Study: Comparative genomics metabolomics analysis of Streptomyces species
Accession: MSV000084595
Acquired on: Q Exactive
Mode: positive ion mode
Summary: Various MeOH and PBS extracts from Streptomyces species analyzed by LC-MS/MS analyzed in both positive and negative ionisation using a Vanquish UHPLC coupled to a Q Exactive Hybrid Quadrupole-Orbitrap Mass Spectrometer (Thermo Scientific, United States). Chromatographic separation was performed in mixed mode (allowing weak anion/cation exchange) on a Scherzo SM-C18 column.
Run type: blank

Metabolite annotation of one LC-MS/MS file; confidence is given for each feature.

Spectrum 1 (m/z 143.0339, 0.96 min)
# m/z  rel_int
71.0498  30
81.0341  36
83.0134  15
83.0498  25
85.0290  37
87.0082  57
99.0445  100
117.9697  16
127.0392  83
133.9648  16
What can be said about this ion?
Ion formula C6H7O4+; adduct and structure open. (p = 0.99).
Fragment ions: m/z 99.0445 C5H7O2+ (loss of CO2); m/z 87.0082 C3H3O3+ (loss of C3H4O); m/z 85.0290 C4H5O2+ (loss of C2H2O2); m/z 83.0134 C4H3O2+ (loss of C2H4O2); m/z 81.0341 C5H5O+ (loss of CH2O3); m/z 71.0498 C4H7O+ (loss of C2O3)

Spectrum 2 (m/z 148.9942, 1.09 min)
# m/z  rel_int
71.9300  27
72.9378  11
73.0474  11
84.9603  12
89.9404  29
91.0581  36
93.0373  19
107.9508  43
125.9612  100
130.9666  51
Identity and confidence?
Unknown.

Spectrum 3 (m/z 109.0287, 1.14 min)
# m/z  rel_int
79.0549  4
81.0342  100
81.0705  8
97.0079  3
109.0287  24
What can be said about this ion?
Ion formula C6H5O2+; adduct and structure open. (p = 1.00).
Chance of each structure: 1,4-benzoquinone, O=C1C=CC(=O)C=C1 as [M+H]+, p=23%; 1,2-Benzoquinone, O=C1C=CC=CC1=O as [M+H]+, p=15%; 5-Hydroxymethyl-2-furancarboxaldehyde, O=Cc1ccc(CO)o1 as [M+H-H2O]+, p=14%; Pyrogallol, Oc1cccc(O)c1O as [M+H-H2O]+, p=4%; Hydroxyquinol, Oc1ccc(O)c(O)c1 as [M+H-H2O]+, p=3%; not listed, p=41%
Fragment ions: m/z 109.0287 C6H5O2+ (precursor); m/z 81.0342 C5H5O+ (loss of CO)

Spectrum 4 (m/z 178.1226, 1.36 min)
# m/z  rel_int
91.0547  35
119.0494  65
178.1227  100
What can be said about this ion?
Ion formula C11H16NO+; adduct and structure open. (p = 1.00).
Fragment ions: m/z 178.1227 C11H16NO+ (precursor); m/z 119.0494 C8H7O+ (loss of C3H9N); m/z 91.0547 C7H7+ (loss of C4H9NO)

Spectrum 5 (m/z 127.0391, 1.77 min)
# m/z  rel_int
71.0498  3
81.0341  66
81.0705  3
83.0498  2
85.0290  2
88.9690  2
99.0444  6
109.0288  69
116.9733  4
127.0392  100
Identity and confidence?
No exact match. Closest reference: 3,4-dihydroxyphenylglycol, OCC(O)c1ccc(O)c(O)c1 ([M+H-H2O]+ 153.0546), shifted by -26.0157 (-C2H2). Ion formula C6H7O3+. Treat the relationship as a lead only.
Fragment ions: m/z 127.0392 C6H7O3+ (precursor); m/z 109.0288 C6H5O2+ (loss of H2O); m/z 99.0444 C5H7O2+ (loss of CO); m/z 85.0290 C4H5O2+ (loss of C2H2O); m/z 83.0498 C5H7O+ (loss of CO2); m/z 81.0341 C5H5O+ (loss of CH2O2); m/z 71.0498 C4H7O+ (loss of C2O2)

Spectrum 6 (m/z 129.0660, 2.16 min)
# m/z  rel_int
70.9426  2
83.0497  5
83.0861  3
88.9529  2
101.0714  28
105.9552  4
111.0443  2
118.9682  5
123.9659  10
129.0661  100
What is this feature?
Ion formula C5H9N2O2+; adduct and structure open. (p = 0.96).
Chance of each structure for C5H8N2O2 [M+H]+: 5,5-Dimethylhydantoin, CC1(C)NC(=O)NC1=O, p=23%; 4-hydroxy-3,5-dimethyl-1H-imidazol-2-one, Cc1[nH]c(=O)n(C)c1O, p=5%; not listed, p=72%
Fragment ions: m/z 129.0661 C5H9N2O2+ (precursor); m/z 101.0714 C4H9N2O+ (loss of CO)

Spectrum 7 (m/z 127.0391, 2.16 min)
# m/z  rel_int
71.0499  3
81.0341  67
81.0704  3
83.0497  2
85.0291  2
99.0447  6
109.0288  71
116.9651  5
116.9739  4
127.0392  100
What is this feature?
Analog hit: 3,4-dihydroxyphenylglycol | OCC(O)c1ccc(O)c(O)c1 | [M+H-H2O]+ | delta -26.0157 | -C2H2. That gives C6H7O3+. Treat the relationship as a lead only.
Fragment ions: m/z 127.0392 C6H7O3+ (precursor); m/z 109.0288 C6H5O2+ (loss of H2O); m/z 99.0447 C5H7O2+ (loss of CO); m/z 85.0291 C4H5O2+ (loss of C2H2O); m/z 83.0497 C5H7O+ (loss of CO2); m/z 81.0341 C5H5O+ (loss of CH2O2); m/z 71.0499 C4H7O+ (loss of C2O2)

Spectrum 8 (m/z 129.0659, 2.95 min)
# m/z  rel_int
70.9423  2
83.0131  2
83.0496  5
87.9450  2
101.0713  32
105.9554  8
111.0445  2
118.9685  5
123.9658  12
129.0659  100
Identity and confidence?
Ion formula C5H9N2O2+; adduct and structure open. (p = 0.96).
Chance of each structure for C5H8N2O2 [M+H]+: 5,5-Dimethylhydantoin, CC1(C)NC(=O)NC1=O, p=23%; 4-hydroxy-3,5-dimethyl-1H-imidazol-2-one, Cc1[nH]c(=O)n(C)c1O, p=5%; not listed, p=72%
Fragment ions: m/z 129.0659 C5H9N2O2+ (precursor); m/z 101.0713 C4H9N2O+ (loss of CO); m/z 83.0131 C4H3O2+ (loss of CH6N2)

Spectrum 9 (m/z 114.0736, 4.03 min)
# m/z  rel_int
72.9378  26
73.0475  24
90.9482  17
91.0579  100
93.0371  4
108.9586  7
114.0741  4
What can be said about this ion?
Unknown.

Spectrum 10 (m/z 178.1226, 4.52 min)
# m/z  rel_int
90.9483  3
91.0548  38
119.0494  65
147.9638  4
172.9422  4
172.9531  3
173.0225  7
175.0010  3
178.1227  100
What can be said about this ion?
Ion formula C11H16NO+; adduct and structure open. (p = 1.00).
Chance of each structure for C11H16NO [M]+: trimethyl(phenacyl)azanium, C[N+](C)(C)CC(=O)c1ccccc1, p=30%; not listed, p=70%
Fragment ions: m/z 178.1227 C11H16NO+ (precursor); m/z 119.0494 C8H7O+ (loss of C3H9N); m/z 91.0548 C7H7+ (loss of C4H9NO)

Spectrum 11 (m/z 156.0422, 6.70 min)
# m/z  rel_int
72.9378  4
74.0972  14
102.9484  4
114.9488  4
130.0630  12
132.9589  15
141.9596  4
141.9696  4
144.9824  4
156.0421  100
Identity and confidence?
Unknown.

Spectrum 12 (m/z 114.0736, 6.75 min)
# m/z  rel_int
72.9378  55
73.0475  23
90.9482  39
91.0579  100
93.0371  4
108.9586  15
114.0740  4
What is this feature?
No annotation.

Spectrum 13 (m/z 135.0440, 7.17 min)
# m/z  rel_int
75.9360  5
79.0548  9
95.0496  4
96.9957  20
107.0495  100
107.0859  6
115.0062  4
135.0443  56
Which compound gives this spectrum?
Ion formula C8H7O2+; adduct and structure open. (p = 1.00).
Fragment ions: m/z 135.0443 C8H7O2+ (precursor); m/z 107.0495 C7H7O+ (loss of CO); m/z 79.0548 C6H7+ (loss of C2O2)

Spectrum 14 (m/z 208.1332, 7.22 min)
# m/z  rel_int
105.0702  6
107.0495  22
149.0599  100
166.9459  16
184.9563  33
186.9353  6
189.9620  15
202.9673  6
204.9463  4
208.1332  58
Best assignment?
Ion formula C12H18NO2+; adduct and structure open. (p = 0.99).
Chance of each structure: C[N+](C)(C)Cc1ccc(CC(=O)O)cc1 as [M]+ (in silico), p=10%; Phenylalanine betaine, C[N+](C)(C)C(Cc1ccccc1)C(=O)[O-] as [M]+, p=5%; not listed, p=85%
Fragment ions: m/z 208.1332 C12H18NO2+ (precursor); m/z 149.0599 C9H9O2+ (loss of C3H9N); m/z 107.0495 C7H7O+; m/z 105.0702 C8H9+

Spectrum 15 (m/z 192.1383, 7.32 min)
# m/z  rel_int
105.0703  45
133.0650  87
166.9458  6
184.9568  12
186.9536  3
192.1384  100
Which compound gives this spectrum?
Ion formula C12H18NO+; adduct and structure open. (p = 1.00).
Chance of each structure for C12H18NO [M]+: (4-acetylphenyl)methyl-trimethylazanium, CC(=O)c1ccc(C[N+](C)(C)C)cc1, p=41%; not listed, p=59%
Fragment ions: m/z 192.1384 C12H18NO+ (precursor); m/z 133.0650 C9H9O+ (loss of C3H9N); m/z 105.0703 C8H9+ (loss of C4H9NO)

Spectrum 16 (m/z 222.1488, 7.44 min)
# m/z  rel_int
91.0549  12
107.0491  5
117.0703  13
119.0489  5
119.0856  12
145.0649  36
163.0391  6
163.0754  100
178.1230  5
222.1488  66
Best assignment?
Ion formula C13H20NO2+; adduct and structure open. (p = 0.99).
Fragment ions: m/z 222.1488 C13H20NO2+ (precursor); m/z 178.1230 C11H16NO+ (loss of C2H4O); m/z 163.0754 C10H11O2+ (loss of C3H9N); m/z 145.0649 C10H9O+ (loss of C3H11NO); m/z 119.0856 C9H11+; m/z 119.0489 C8H7O+; m/z 117.0703 C9H9+; m/z 107.0491 C7H7O+; m/z 91.0549 C7H7+

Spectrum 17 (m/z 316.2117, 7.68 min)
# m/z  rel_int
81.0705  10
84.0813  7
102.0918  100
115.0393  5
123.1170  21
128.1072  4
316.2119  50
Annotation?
Likely formula C16H29NO5 ([M+H]+, ion C16H30NO5+). (p = 0.91).
Chance of each structure for C16H29NO5 [M+H]+: COC(=O)CCC(=O)OCCN1C(C)(C)CC(O)CC1(C)C, p=11%; CC1(C)CC(OC(=O)CCCC(=O)O)CC(C)(C)N1CCO (in silico), p=3%; COC(=O)CCC(=O)OC1CC(C)(C)N(CCO)C(C)(C)C1 (in silico), p=3%; not listed, p=83%
Fragment ions: m/z 316.2119 C16H30NO5+ (precursor); m/z 123.1170 C9H15+; m/z 115.0393 C5H7O3+; m/z 102.0918 C5H12NO+; m/z 84.0813 C5H10N+; m/z 81.0705 C6H9+

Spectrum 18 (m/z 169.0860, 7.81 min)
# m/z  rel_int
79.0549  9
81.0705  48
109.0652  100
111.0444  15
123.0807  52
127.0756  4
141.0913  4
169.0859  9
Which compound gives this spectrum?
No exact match. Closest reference: Vanylglycol, COc1cc(C(O)CO)ccc1O ([M+H-H2O]+ 167.0703), shifted by +2.0157 (+H2). Ion formula C9H13O3+. The scaffold is a hypothesis.
Fragment ions: m/z 169.0859 C9H13O3+ (precursor); m/z 127.0756 C7H11O2+ (loss of C2H2O); m/z 123.0807 C8H11O+ (loss of CH2O2); m/z 111.0444 C6H7O2+ (loss of C3H6O); m/z 109.0652 C7H9O+ (loss of C2H4O2); m/z 81.0705 C6H9+ (loss of C3H4O3); m/z 79.0549 C6H7+ (loss of C3H6O3)

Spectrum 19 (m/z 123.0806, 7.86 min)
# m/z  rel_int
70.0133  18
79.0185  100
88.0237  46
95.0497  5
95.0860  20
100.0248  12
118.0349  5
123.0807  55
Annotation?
Likely formula C8H10O ([M+H]+, ion C8H11O+). (p = 0.96).
Fragment ions: m/z 123.0807 C8H11O+ (precursor); m/z 95.0860 C7H11+ (loss of CO); m/z 95.0497 C6H7O+ (loss of C2H4); m/z 79.0185 C5H3O+ (loss of C3H8)

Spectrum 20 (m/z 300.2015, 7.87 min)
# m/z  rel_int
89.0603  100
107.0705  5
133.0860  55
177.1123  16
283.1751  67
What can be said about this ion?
[M+NH4]+ of C12H26O7: Hexaethylene glycol, OCCOCCOCCOCCOCCOCCO. (p = 0.94).
Chance of each structure for C12H26O7 [M+NH4]+: Hexaethylene glycol, OCCOCCOCCOCCOCCOCCO, p=94%; not listed, p=6%
Fragment ions: m/z 133.0860 C6H13O3+ (piece *CCOCCOCCO); m/z 107.0705 C4H11O3+ (piece *OCCOCCO); m/z 89.0603 C4H9O2+ (piece *CCOCCO)

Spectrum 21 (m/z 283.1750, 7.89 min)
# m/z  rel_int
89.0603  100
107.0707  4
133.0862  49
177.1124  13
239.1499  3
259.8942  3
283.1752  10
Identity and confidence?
Neutral formula C12H26O7 ([M+H]+); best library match Hexaethylene glycol, SMILES OCCOCCOCCOCCOCCOCCO. No standard was run, so an isomer is possible. May be an in-source fragment of 20.
Fragment ions: m/z 283.1752 C12H27O7+ (precursor); m/z 239.1499 C10H23O6+ (loss of C2H4O); m/z 177.1124 C8H17O4+ (piece *CCOCCOCCOCCO); m/z 133.0862 C6H13O3+ (piece *CCOCCOCCO); m/z 89.0603 C4H9O2+ (piece *CCOCCO)

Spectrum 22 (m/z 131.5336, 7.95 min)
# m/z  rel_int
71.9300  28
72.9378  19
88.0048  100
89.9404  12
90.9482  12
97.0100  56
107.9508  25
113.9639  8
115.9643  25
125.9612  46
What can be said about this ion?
No annotation.

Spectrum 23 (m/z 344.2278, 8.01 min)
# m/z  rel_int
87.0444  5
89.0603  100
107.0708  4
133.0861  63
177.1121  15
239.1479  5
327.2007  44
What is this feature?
[M+NH4]+ of C14H30O8: heptaethylene glycol, OCCOCCOCCOCCOCCOCCOCCO. Class: Organooxygen compounds. (p = 0.96).
Chance of each structure for C14H30O8 [M+NH4]+: heptaethylene glycol, OCCOCCOCCOCCOCCOCCOCCO, p=96%; not listed, p=4%
Fragment ions: m/z 177.1121 C8H17O4+ (piece *CCOCCOCCOCCO); m/z 133.0861 C6H13O3+ (piece *CCOCCOCCO); m/z 89.0603 C4H9O2+ (piece *CCOCCO); m/z 87.0444 C4H7O2+

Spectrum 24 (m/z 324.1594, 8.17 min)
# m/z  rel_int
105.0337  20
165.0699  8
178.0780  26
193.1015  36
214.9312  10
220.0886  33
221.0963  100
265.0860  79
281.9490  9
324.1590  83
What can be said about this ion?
Ion formula C20H22NO3+; adduct and structure open. (p = 1.00).
Fragment ions: m/z 324.1590 C20H22NO3+ (precursor); m/z 265.0860 C17H13O3+ (loss of C3H9N); m/z 221.0963 C16H13O+; m/z 220.0886 C16H12O+•; m/z 193.1015 C15H13+; m/z 178.0780 C14H10+•; m/z 165.0699 C13H9+; m/z 105.0337 C7H5O+

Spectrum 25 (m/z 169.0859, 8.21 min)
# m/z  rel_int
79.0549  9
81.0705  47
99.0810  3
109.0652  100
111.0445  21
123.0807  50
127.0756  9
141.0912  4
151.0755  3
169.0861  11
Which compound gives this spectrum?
Likely formula C9H12O3 ([M+H]+, ion C9H13O3+). (p = 0.83).
Chance of each structure for C9H12O3 [M+H]+: 3-methyl-2-(3-oxobutyl)-2H-furan-5-one, CC(=O)CCC1OC(=O)C=C1C, p=21%; 3,5-dimethyl-5-(2-oxopropyl)furan-2-one, CC(=O)CC1(C)C=C(C)C(=O)O1, p=14%; CC(=O)CCC1=C(C)COC1=O (in silico), p=5%; not listed, p=60%
Fragment ions: m/z 169.0861 C9H13O3+ (precursor); m/z 127.0756 C7H11O2+ (loss of C2H2O); m/z 123.0807 C8H11O+ (loss of CH2O2); m/z 111.0445 C6H7O2+ (loss of C3H6O); m/z 109.0652 C7H9O+ (loss of C2H4O2); m/z 81.0705 C6H9+ (loss of C3H4O3); m/z 79.0549 C6H7+ (loss of C3H6O3)

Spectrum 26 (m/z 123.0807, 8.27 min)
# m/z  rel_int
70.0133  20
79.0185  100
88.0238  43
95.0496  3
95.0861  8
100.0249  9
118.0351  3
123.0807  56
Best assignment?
Likely formula C8H10O ([M+H]+, ion C8H11O+). (p = 0.96).
Fragment ions: m/z 123.0807 C8H11O+ (precursor); m/z 95.0861 C7H11+ (loss of CO); m/z 79.0185 C5H3O+ (loss of C3H8)

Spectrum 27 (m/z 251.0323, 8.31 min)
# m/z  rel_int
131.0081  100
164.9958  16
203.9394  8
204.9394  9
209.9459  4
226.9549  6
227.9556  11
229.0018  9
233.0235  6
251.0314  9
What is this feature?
Not annotated.

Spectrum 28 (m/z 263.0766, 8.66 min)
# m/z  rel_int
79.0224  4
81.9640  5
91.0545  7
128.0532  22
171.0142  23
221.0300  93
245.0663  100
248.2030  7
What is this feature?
Best formula C10H14O8 as [M+H]+; not identified further.
Fragment ions: m/z 245.0663 C10H13O7+ (loss of H2O); m/z 221.0300 C7H9O8+ (loss of C3H6); m/z 171.0142 C3H7O8+ (loss of C7H8); m/z 91.0545 C7H7+

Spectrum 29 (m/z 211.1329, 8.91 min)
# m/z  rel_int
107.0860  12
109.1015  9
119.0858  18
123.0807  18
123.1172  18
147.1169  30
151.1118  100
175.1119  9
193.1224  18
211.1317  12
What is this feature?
Likely formula C12H18O3 ([M+H]+, ion C12H19O3+). (p = 0.85).
Fragment ions: m/z 211.1317 C12H19O3+ (precursor); m/z 193.1224 C12H17O2+ (loss of H2O); m/z 175.1119 C12H15O+ (loss of 2 H2O); m/z 151.1118 C10H15O+ (loss of C2H4O2); m/z 147.1169 C11H15+ (loss of CH2O2 + H2O); m/z 123.1172 C9H15+ (loss of C3H4O3); m/z 123.0807 C8H11O+ (loss of C4H8O2); m/z 119.0858 C9H11+ (loss of C3H8O3); m/z 109.1015 C8H13+; m/z 107.0860 C8H11+

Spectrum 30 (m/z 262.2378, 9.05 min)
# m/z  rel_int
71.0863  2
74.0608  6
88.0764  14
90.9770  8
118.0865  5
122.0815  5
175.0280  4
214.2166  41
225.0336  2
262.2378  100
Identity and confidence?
Ion formula C14H32NO3+; adduct and structure open. (p = 0.94).
Chance of each structure for C14H32NO3 [M]+: CCCCCCCCCC[N+](O)(CCO)CCO (in silico), p=15%; not listed, p=85%
Fragment ions: m/z 262.2378 C14H32NO3+ (precursor); m/z 214.2166 C13H28NO+ (loss of CH4O2); m/z 122.0815 C4H12NO3+; m/z 118.0865 C5H12NO2+; m/z 88.0764 C4H10NO+; m/z 74.0608 C3H8NO+; m/z 71.0863 C5H11+

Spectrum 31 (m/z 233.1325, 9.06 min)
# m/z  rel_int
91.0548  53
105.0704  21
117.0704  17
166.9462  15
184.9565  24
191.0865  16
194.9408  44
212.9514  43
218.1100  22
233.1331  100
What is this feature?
Ion formula C18H17+; adduct and structure open. (p = 0.97).
Fragment ions: m/z 233.1331 C18H17+ (precursor); m/z 218.1100 C17H14+•; m/z 191.0865 C15H11+ (loss of C3H6); m/z 117.0704 C9H9+; m/z 105.0704 C8H9+; m/z 91.0548 C7H7+

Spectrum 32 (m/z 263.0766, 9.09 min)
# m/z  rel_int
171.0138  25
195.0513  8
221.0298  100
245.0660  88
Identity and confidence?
Best formula C10H14O8 as [M+H]+; not identified further.
Fragment ions: m/z 245.0660 C10H13O7+ (loss of H2O); m/z 221.0298 C7H9O8+ (loss of C3H6); m/z 195.0513 C6H11O7+ (loss of C4H4O); m/z 171.0138 C3H7O8+ (loss of C7H8)

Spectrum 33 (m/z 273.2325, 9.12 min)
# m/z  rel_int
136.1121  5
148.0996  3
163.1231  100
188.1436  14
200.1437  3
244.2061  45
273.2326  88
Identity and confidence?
Ion formula C18H29N2+; adduct and structure open. (p = 0.96).
Fragment ions: m/z 273.2326 C18H29N2+ (precursor); m/z 244.2061 C17H26N+ (loss of CH3N); m/z 188.1436 C13H18N+ (loss of C5H11N); m/z 163.1231 C10H15N2+; m/z 136.1121 C9H14N+

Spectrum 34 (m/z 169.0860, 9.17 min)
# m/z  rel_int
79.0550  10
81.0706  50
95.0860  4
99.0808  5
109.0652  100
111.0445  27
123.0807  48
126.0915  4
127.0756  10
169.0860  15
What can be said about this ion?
Likely formula C9H12O3 ([M+H]+, ion C9H13O3+). (p = 0.95).
Chance of each structure for C9H12O3 [M+H]+: 3-methyl-2-(3-oxobutyl)-2H-furan-5-one, CC(=O)CCC1OC(=O)C=C1C, p=40%; 3,5-dimethyl-5-(2-oxopropyl)furan-2-one, CC(=O)CC1(C)C=C(C)C(=O)O1, p=10%; CC(=O)CCC1=C(C)COC1=O (in silico), p=5%; not listed, p=45%
Fragment ions: m/z 169.0860 C9H13O3+ (precursor); m/z 127.0756 C7H11O2+ (loss of C2H2O); m/z 123.0807 C8H11O+ (loss of CH2O2); m/z 111.0445 C6H7O2+ (loss of C3H6O); m/z 109.0652 C7H9O+ (loss of C2H4O2); m/z 99.0808 C6H11O+ (loss of C3H2O2); m/z 95.0860 C7H11+ (loss of C2H2O3); m/z 81.0706 C6H9+ (loss of C3H4O3); m/z 79.0550 C6H7+ (loss of C3H6O3)

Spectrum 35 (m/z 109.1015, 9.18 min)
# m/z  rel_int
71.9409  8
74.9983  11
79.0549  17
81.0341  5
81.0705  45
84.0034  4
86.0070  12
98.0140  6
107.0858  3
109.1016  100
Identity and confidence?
Ion formula C8H13+; adduct and structure open. (p = 0.98).
Fragment ions: m/z 109.1016 C8H13+ (precursor); m/z 81.0705 C6H9+ (loss of C2H4); m/z 79.0549 C6H7+ (loss of C2H6)

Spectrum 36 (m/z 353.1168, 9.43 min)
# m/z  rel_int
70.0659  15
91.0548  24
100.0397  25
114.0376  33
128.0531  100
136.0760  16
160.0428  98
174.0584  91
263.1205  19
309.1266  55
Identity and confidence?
Likely formula C16H20N2O5S ([M+H]+, ion C16H21N2O5S+). (p = 0.97).
Chance of each structure for C16H20N2O5S [M+H]+: Benzylpenicilloic acid, CC1(C)SC(C(NC(=O)Cc2ccccc2)C(=O)O)NC1C(=O)O, p=60%; CC1(C)C(C(=O)O)N2C(=O)C(NC(=O)Cc3ccccc3)C2[SH]1O, p=7%; not listed, p=33%
Fragment ions: m/z 174.0584 C7H12NO2S+; m/z 160.0428 C6H10NO2S+; m/z 136.0760 C8H10NO+; m/z 128.0531 C6H10NS+; m/z 114.0376 C5H8NS+; m/z 100.0397 C4H6NO2+; m/z 91.0548 C7H7+; m/z 70.0659 C4H8N+

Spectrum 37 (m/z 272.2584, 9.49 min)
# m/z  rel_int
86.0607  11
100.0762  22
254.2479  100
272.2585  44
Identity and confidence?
Likely formula C16H33NO2 ([M+H]+, ion C16H34NO2+). (p = 0.81).
Chance of each structure for C16H33NO2 [M+H]+: CCCCCCCCCCCCN1CCOC(O)C1 (in silico), p=11%; not listed, p=89%
Fragment ions: m/z 272.2585 C16H34NO2+ (precursor); m/z 254.2479 C16H32NO+ (loss of H2O); m/z 100.0762 C5H10NO+; m/z 86.0607 C4H8NO+

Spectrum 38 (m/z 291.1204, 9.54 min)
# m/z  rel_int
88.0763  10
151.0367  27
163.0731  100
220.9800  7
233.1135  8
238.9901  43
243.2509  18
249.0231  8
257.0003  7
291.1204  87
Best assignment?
Likely formula C14H20O5 ([M+Na]+, ion C14H20NaO5+). (p = 0.97).
Fragment ions: m/z 291.1204 C14H20NaO5+ (precursor); m/z 163.0731 C8H12NaO2+; m/z 151.0367 C6H8NaO3+
